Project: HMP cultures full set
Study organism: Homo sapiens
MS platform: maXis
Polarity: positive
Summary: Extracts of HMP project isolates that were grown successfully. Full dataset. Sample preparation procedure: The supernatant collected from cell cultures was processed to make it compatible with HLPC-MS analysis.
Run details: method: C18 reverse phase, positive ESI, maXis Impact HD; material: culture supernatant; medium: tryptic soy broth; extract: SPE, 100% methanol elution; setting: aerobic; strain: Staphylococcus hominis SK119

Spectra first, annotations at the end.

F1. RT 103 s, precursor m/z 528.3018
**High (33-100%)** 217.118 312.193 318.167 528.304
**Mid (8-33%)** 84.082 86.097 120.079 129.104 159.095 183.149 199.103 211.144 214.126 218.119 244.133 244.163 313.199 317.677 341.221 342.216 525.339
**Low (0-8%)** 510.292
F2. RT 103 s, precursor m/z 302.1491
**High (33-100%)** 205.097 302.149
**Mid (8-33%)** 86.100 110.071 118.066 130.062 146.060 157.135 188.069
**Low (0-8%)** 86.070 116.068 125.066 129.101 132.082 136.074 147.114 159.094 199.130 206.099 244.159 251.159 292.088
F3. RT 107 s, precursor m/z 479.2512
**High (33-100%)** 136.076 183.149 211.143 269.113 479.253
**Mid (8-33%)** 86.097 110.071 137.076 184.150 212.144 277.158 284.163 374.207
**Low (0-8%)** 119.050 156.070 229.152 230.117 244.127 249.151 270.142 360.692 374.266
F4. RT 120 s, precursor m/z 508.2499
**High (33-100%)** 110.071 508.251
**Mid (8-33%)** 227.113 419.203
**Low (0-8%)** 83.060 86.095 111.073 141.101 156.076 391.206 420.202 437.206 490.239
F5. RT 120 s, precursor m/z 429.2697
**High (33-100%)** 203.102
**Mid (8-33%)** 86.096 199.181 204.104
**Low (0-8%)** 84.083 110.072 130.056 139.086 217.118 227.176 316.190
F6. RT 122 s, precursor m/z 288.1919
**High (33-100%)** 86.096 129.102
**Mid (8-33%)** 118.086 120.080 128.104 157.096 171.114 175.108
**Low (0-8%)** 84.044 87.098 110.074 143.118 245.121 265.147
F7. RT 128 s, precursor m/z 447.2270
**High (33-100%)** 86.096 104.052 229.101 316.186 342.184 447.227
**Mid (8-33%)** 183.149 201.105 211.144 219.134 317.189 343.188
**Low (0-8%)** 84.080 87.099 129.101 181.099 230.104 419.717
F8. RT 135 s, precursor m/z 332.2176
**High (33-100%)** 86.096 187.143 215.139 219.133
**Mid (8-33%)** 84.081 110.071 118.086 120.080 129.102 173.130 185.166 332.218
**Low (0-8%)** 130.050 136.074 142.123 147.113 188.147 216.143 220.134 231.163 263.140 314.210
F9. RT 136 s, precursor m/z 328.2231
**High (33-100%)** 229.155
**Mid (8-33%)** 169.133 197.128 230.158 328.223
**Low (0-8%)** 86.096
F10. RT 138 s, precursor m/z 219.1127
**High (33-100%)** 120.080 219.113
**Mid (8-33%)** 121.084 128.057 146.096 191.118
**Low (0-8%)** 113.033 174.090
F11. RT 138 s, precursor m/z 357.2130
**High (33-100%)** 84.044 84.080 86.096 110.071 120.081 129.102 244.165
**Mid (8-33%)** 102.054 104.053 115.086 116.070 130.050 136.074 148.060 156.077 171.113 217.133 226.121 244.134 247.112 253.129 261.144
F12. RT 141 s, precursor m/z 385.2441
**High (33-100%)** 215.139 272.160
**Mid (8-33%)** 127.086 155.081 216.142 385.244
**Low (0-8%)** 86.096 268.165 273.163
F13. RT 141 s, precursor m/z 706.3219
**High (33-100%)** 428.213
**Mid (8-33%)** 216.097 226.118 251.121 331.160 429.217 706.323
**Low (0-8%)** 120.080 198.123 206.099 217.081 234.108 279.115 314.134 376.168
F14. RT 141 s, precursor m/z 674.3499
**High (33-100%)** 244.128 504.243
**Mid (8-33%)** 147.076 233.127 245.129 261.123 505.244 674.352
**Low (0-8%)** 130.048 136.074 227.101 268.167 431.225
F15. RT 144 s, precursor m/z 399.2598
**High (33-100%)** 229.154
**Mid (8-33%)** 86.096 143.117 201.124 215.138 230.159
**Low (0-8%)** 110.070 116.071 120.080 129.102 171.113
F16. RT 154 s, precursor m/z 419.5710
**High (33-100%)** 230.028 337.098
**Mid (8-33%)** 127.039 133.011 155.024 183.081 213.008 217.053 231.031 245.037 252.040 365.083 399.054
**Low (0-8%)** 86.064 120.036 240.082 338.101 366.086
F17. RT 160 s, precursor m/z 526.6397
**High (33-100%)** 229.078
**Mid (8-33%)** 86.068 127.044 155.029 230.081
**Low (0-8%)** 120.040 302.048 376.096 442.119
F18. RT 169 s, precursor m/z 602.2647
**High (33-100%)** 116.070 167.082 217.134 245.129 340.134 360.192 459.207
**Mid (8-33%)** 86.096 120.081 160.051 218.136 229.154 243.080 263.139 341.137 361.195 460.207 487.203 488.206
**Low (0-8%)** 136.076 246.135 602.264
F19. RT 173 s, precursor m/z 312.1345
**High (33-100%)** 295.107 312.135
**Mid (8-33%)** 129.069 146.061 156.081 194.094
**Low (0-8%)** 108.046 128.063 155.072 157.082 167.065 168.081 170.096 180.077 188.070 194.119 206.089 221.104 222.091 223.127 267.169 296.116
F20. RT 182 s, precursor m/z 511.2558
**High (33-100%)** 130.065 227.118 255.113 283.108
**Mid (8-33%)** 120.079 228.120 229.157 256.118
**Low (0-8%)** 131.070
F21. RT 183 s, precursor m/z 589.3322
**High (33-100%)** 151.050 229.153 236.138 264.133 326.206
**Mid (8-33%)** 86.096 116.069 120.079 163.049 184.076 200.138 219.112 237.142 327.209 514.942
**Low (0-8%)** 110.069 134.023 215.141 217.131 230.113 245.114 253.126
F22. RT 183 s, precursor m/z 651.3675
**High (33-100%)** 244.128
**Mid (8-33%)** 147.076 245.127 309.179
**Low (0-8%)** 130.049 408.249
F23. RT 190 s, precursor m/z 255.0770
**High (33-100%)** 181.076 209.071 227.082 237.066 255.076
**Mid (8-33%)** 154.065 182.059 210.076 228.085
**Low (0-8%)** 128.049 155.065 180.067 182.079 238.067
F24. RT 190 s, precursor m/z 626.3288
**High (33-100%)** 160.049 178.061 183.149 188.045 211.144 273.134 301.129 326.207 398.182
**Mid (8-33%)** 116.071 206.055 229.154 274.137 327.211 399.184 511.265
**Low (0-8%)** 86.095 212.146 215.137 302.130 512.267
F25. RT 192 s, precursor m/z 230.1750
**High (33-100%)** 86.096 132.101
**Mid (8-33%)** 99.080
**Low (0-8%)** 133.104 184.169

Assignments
F1 (528.3018): Likely formula C24H41N5O8 ([M+H]+, ion C24H42N5O8+). Likely class: Polypeptides.
Structure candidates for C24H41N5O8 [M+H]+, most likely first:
- CCC(C)C(NC(=O)C1CCCN1)C(=O)NC(C(=O)N1CCCC1C(=O)NC(C(=O)O)C(C)O)C(C)O (in silico): 0.08
- CC(C)CC(NC(=O)C1CCCN1)C(=O)NC(C(=O)N1CCCC1C(=O)NC(C(=O)O)C(C)O)C(C)O (in silico): 0.05
- none of these: 0.87
Annotated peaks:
- 528.304 = precursor
- 510.292 = C24H40N5O7+ loss of H2O
- 341.221 = C21H29N2O2+ loss of C3H13N3O6
- 312.193 = C17H28O5+•
- 244.163 = C11H22N3O3+
- 244.133 = C15H18NO2+
- 217.118 = C9H17N2O4+
- 211.144 = C11H19N2O2+
- 199.103 = C4H15N4O5+
- 183.149 = C10H19N2O+
- 86.097 = C5H12N+
F2 (302.1491): Likely formula C16H19N3O3 ([M+H]+, ion C16H20N3O3+). Likely class: Carboxylic acids and derivatives. Estimated probability 0.91.
Structure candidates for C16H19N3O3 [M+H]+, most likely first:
- prolyltryptophan, O=C(O)C(Cc1c[nH]c2ccccc12)NC(=O)C1CCCN1: 0.41
- none of these: 0.59
Annotated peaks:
- 302.149 = precursor
- 205.097 = C11H13N2O2+ loss of C5H7NO
- 188.069 = C11H10NO2+ loss of C5H10N2O
- 146.060 = C9H8NO+ loss of C7H12N2O2
- 136.074 = C8H10NO+ loss of C8H10N2O2
- 129.101 = C6H13N2O+ loss of C10H7NO2
- 118.066 = C8H8N+ loss of C8H12N2O3
- 110.071 = C5H8N3+ loss of C11H12O3
- 86.070 = C3H8N3+
F3 (479.2512): Likely formula C23H34N4O7 ([M+H]+, ion C23H35N4O7+). Likely class: Polypeptides.
Structure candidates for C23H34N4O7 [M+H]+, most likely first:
- CCC(C)C(NC(=O)C1CCCN1)C(=O)NC(Cc1ccc(O)cc1)C(=O)NC(CO)C(=O)O (in silico): 0.06
- CC(C)CC(NC(=O)C1CCCN1)C(=O)NC(Cc1ccc(O)cc1)C(=O)NC(CO)C(=O)O (in silico): 0.04
- none of these: 0.90
Annotated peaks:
- 479.253 = precursor
- 374.207 = C20H28N3O4+ loss of C3H7NO3
- 284.163 = C18H22NO2+ loss of C5H13N3O5
- 277.158 = C20H21O+
- 270.142 = C12H20N3O4+
- 269.113 = C12H17N2O5+
- 244.127 = C10H18N3O4+
- 230.117 = C14H16NO2+
- 229.152 = C11H21N2O3+
- 212.144 = C15H18N+
- 211.143 = C11H19N2O2+
- 183.149 = C10H19N2O+
- 136.076 = C8H10NO+
- 110.071 = C5H8N3+
- 86.097 = C5H12N+
F4 (508.2499): Likely formula C22H33N7O7 ([M+H]+, ion C22H34N7O7+). Likely class: Polypeptides. Estimated probability 0.92.
Structure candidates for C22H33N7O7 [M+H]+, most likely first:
- CCC(C)C(NC(=O)CNC(=O)C1CCC(=O)N1)C(=O)NC(Cc1cnc[nH]1)C(=O)NC(C)C(=O)O (in silico): 0.21
- none of these: 0.79
Annotated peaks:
- 508.251 = precursor
- 490.239 = C22H32N7O6+ loss of H2O
- 419.203 = C19H27N6O5+ loss of C3H7NO2
- 391.206 = C18H27N6O4+ loss of C4H7NO3
- 156.076 = C6H10N3O2+
- 141.101 = C7H13N2O+
- 110.071 = C5H8N3+
- 86.095 = C5H12N+
- 83.060 = C4H7N2+
F5 (429.2697): Likely formula C20H36N4O6 ([M+H]+, ion C20H37N4O6+). Likely class: Polypeptides.
Annotated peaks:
- 316.190 = C19H26NO3+ loss of CH11N3O3
- 217.118 = C9H17N2O4+
- 203.102 = C8H15N2O4+
- 139.086 = C7H11N2O+
- 86.096 = C5H12N+
F6 (288.1919): Likely formula C13H25N3O4 ([M+H]+, ion C13H26N3O4+). Likely class: Polypeptides.
Structure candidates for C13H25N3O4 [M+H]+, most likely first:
- Leu-Gly-Val, CC(C)CC(N)C(=O)NCC(=O)NC(C(=O)O)C(C)C: 0.28
- Ile-Gly-Val, CCC(C)C(N)C(=O)NCC(=O)NC(C(=O)O)C(C)C: 0.17
- none of these: 0.55
Annotated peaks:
- 175.108 = C7H15N2O3+ loss of C6H11NO
- 157.096 = C7H13N2O2+ loss of C6H13NO2
- 143.118 = C7H15N2O+ loss of C6H11NO3
- 129.102 = C6H13N2O+ loss of C7H13NO3
- 118.086 = C5H12NO2+ loss of C8H14N2O2
- 86.096 = C5H12N+
- 84.044 = C4H6NO+
F7 (447.2270): Likely formula C19H34N4O6S ([M+H]+, ion C19H35N4O6S+). Estimated probability 0.98.
Structure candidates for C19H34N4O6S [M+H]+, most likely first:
- CSCCC(N)C(=O)N1CCCC1C(=O)NC(CC(C)C)C(=O)NC(CO)C(=O)O (in silico): 0.08
- CCC(C)C(NC(=O)C1CCCN1C(=O)C(N)CCSC)C(=O)NC(CO)C(=O)O (in silico): 0.07
- none of these: 0.85
Annotated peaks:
- 447.227 = precursor
- 342.184 = C16H28N3O3S+ loss of C3H7NO3
- 316.186 = C14H26N3O5+ loss of C5H9NOS
- 219.134 = C9H19N2O4+
- 211.144 = C11H19N2O2+
- 201.105 = C9H17N2OS+
- 183.149 = C10H19N2O+
- 181.099 = C6H17N2O2S+
- 129.101 = C6H13N2O+
- 104.052 = C4H10NS+
- 86.096 = C5H12N+
- 84.080 = C5H10N+
F8 (332.2176): Likely formula C15H29N3O5 ([M+H]+, ion C15H30N3O5+). Estimated probability 0.99.
Annotated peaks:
- 332.218 = precursor
- 219.133 = C9H19N2O4+ loss of C6H11NO
- 215.139 = C10H19N2O3+ loss of C5H11NO2
- 187.143 = C9H19N2O2+ loss of C6H11NO3
- 147.113 = C6H15N2O2+ loss of C9H15NO3
- 142.123 = C8H16NO+ loss of C7H14N2O4
- 130.050 = C5H8NO3+
- 129.102 = C6H13N2O+
- 118.086 = C5H12NO2+
- 110.071 = C5H8N3+
- 86.096 = C5H12N+
- 84.081 = C5H10N+
F9 (328.2231): Likely formula C16H29N3O4 ([M+H]+, ion C16H30N3O4+). Likely class: Carboxylic acids and derivatives. Estimated probability 0.98.
Structure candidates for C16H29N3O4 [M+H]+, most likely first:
- Diprotin B, CC(C)CC(NC(=O)C1CCCN1C(=O)C(N)C(C)C)C(=O)O: 0.50
- CCC(C)C(NC(=O)C1CCCN1C(=O)C(N)C(C)C)C(=O)O: 0.31
- none of these: 0.19
Annotated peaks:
- 328.223 = precursor
- 229.155 = C11H21N2O3+ loss of C5H9NO
- 197.128 = C10H17N2O2+ loss of C6H13NO2
- 169.133 = C9H17N2O+ loss of C7H13NO3
- 86.096 = C5H12N+
F10 (219.1127): Likely formula C12H14N2O2 ([M+H]+, ion C12H15N2O2+). Likely class: Carboxylic acids and derivatives. Estimated probability 0.99.
Structure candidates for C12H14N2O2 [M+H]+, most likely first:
- Cyclo(L-Phe-Ala), CC1NC(=O)C(Cc2ccccc2)NC1=O: 0.45
- none of these: 0.55
Annotated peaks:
- 219.113 = precursor
- 191.118 = C11H15N2O+ loss of CO
- 174.090 = C11H12NO+ loss of CH3NO
- 146.096 = C10H12N+ loss of C2H3NO2
- 113.033 = C4H5N2O2+ loss of C8H10
F11 (357.2130): Likely formula C16H28N4O5 ([M+H]+, ion C16H29N4O5+).
Annotated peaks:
- 261.144 = C11H21N2O5+ loss of C5H8N2
- 253.129 = C11H17N4O3+ loss of C5H12O2
- 244.165 = C11H22N3O3+ loss of C5H7NO2
- 244.134 = C15H18NO2+ loss of CH11N3O3
- 226.121 = C15H16NO+ loss of CH13N3O4
- 217.133 = C13H17N2O+ loss of C3H12N2O4
- 171.113 = C8H15N2O2+ loss of C8H14N2O3
- 156.077 = C6H10N3O2+
- 148.060 = C5H10NO4+
- 136.074 = C8H10NO+
- 130.050 = C5H8NO3+
- 129.102 = C6H13N2O+
- 116.070 = C5H10NO2+
- 115.086 = C5H11N2O+
- 110.071 = C5H8N3+
- 102.054 = C4H8NO2+
- 86.096 = C5H12N+
- 84.080 = C5H10N+
- 84.044 = C4H6NO+
F12 (385.2441): Likely formula C18H32N4O5 ([M+H]+, ion C18H33N4O5+). Likely class: Polypeptides.
Structure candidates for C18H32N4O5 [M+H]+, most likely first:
- CCC(C)C(N)C(=O)NCC(=O)N1CCCC1C(=O)NC(C(=O)O)C(C)C (in silico): 0.11
- CC(C)CC(N)C(=O)NCC(=O)N1CCCC1C(=O)NC(C(=O)O)C(C)C (in silico): 0.11
- none of these: 0.78
Annotated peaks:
- 385.244 = precursor
- 272.160 = C12H22N3O4+ loss of C6H11NO
- 268.165 = C13H22N3O3+ loss of C5H11NO2
- 215.139 = C10H19N2O3+ loss of C8H14N2O2
- 155.081 = C7H11N2O2+
- 127.086 = C6H11N2O+
- 86.096 = C5H12N+
F13 (706.3219): Likely formula C32H47N7O9S ([M+H]+, ion C32H48N7O9S+). Likely class: Polypeptides.
Structure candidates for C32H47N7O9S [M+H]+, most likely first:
- CSCCC(N)C(=O)NC(Cc1ccccc1)C(=O)N1CCCC1C(=O)N1CCCC1C(=O)NC(CCC(N)=O)C(=O)NC(CO)C(=O)O (in silico): 0.19
- none of these: 0.81
Annotated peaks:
- 706.323 = precursor
- 331.160 = C13H23N4O6+
- 226.118 = C10H16N3O3+
- 198.123 = C9H16N3O2+
F14 (674.3499): Likely formula C32H47N7O9 ([M+H]+, ion C32H48N7O9+).
Structure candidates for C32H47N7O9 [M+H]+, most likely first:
- CC(N)C(=O)NC(C(=O)N1CCCC1C(=O)NC(Cc1ccc(O)cc1)C(=O)N1CCCC1C(=O)NC(CCC(N)=O)C(=O)O)C(C)C: 0.51
- none of these: 0.49
Annotated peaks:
- 674.352 = precursor
- 261.123 = C14H17N2O3+
- 233.127 = C13H17N2O2+
- 227.101 = C10H15N2O4+
- 147.076 = C5H11N2O3+
- 136.074 = C8H10NO+
- 130.048 = C5H8NO3+
F15 (399.2598): Likely formula C19H34N4O5 ([M+H]+, ion C19H35N4O5+). Likely class: Polypeptides.
Annotated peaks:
- 229.154 = C11H21N2O3+ loss of C8H14N2O2
- 215.138 = C10H19N2O3+ loss of C9H16N2O2
- 201.124 = C12H15N3+•
- 171.113 = C8H15N2O2+
- 143.117 = C7H15N2O+
- 129.102 = C6H13N2O+
- 116.071 = C5H10NO2+
- 110.070 = C5H8N3+
- 86.096 = C5H12N+
F16 (419.5710): No confident match or formula.
F17 (526.6397): Unassigned.
F18 (602.2647): Likely formula C29H39N5O7S ([M+H]+, ion C29H40N5O7S+). Likely class: Polypeptides. Estimated probability 0.99.
Structure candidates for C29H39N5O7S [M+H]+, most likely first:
- CSCCC(NC(=O)C1CCC(=O)N1)C(=O)N1CCCC1C(=O)NC(Cc1ccccc1)C(=O)N1CCCC1C(=O)O (in silico): 0.21
- none of these: 0.79
Annotated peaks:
- 602.264 = precursor
- 229.154 = C11H21N2O3+
- 217.134 = C13H17N2O+
- 167.082 = C8H11N2O2+
- 136.076 = C8H10NO+
- 116.070 = C5H10NO2+
- 86.096 = C5H12N+
F19 (312.1345): Composition C17H18N3O3+; not identified further.
Annotated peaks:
- 312.135 = precursor
- 296.116 = C17H16N2O3+•
- 295.107 = C17H15N2O3+ loss of NH3
- 222.091 = C15H12NO+ loss of C2H6N2O2
- 194.094 = C11H14O3+•
- 188.070 = C11H10NO2+ loss of C6H8N2O
- 170.096 = C12H12N+ loss of C5H6N2O3
- 168.081 = C12H10N+ loss of C5H8N2O3
- 156.081 = C11H10N+ loss of C6H8N2O3
- 129.069 = C10H9+ loss of C7H9N3O3
F20 (511.2558): Likely formula C27H34N4O6 ([M+H]+, ion C27H35N4O6+). Estimated probability 0.93.
Annotated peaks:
- 283.108 = C16H15N2O3+
- 255.113 = C15H15N2O2+
- 229.157 = C16H21O+
- 227.118 = C14H15N2O+
- 130.065 = C9H8N+
F21 (589.3322): Likely formula C29H44N6O7 ([M+H]+, ion C29H45N6O7+). Estimated probability 0.91.
Annotated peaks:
- 326.206 = C16H28N3O4+
- 264.133 = C13H18N3O3+
- 236.138 = C12H18N3O2+
- 230.113 = C9H16N3O4+
- 229.153 = C11H21N2O3+
- 219.112 = C12H15N2O2+
- 215.141 = C15H19O+
- 200.138 = C9H18N3O2+
- 184.076 = C12H10NO+
- 163.049 = C8H7N2O2+
- 151.050 = C7H7N2O2+
- 134.023 = C7H4NO2+
- 116.069 = C5H10NO2+
- 86.096 = C5H12N+
F22 (651.3675): Likely formula C31H50N6O9 ([M+H]+, ion C31H51N6O9+). Estimated probability 0.90.
Annotated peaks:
- 245.127 = C14H17N2O2+
- 244.128 = C10H18N3O4+
- 147.076 = C5H11N2O3+
- 130.049 = C5H8NO3+
F23 (255.0770): Likely formula C14H10N2O3 ([M+H]+, ion C14H11N2O3+). Estimated probability 0.97.
Structure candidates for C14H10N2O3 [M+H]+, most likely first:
- 9H-Pyrido(3,4-b)indole-3-carboxylic acid, 1-acetyl-, CC(=O)c1nc(C(=O)O)cc2c1[nH]c1ccccc12: 0.15
- O=C(O)c1cc2c([nH]c3ccccc32)c(C=CO)n1 (in silico): 0.10
- none of these: 0.75
Annotated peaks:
- 255.076 = precursor
- 237.066 = C14H9N2O2+ loss of H2O
- 227.082 = C13H11N2O2+ loss of CO
- 209.071 = C13H9N2O+ loss of CH2O2
- 182.059 = C12H8NO+ loss of C2H3NO2
- 181.076 = C12H9N2+ loss of C2H2O3
- 154.065 = C11H8N+ loss of C3H3NO3
- 128.049 = C9H6N+ loss of C5H5NO3
F24 (626.3288): Likely formula C31H43N7O7 ([M+H]+, ion C31H44N7O7+). Likely class: Carboxylic acids and derivatives.
Annotated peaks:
- 512.267 = C30H34N5O3+ loss of CH10N2O4
- 398.182 = C20H24N5O4+
- 229.154 = C11H21N2O3+
- 215.137 = C10H19N2O3+
- 211.144 = C11H19N2O2+
- 206.055 = C9H8N3O3+
- 188.045 = C9H6N3O2+
- 183.149 = C10H19N2O+
- 178.061 = C8H8N3O2+
- 160.049 = C8H6N3O+
- 116.071 = C5H10NO2+
F25 (230.1750): Likely formula C12H23NO3 ([M+H]+, ion C12H24NO3+). Likely class: Carboxylic acids and derivatives.
Annotated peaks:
- 184.169 = C11H22NO+ loss of CH2O2
- 132.101 = C6H14NO2+ loss of C6H10O
- 99.080 = C6H11O+ loss of C6H13NO2
- 86.096 = C5H12N+ loss of C7H12O3
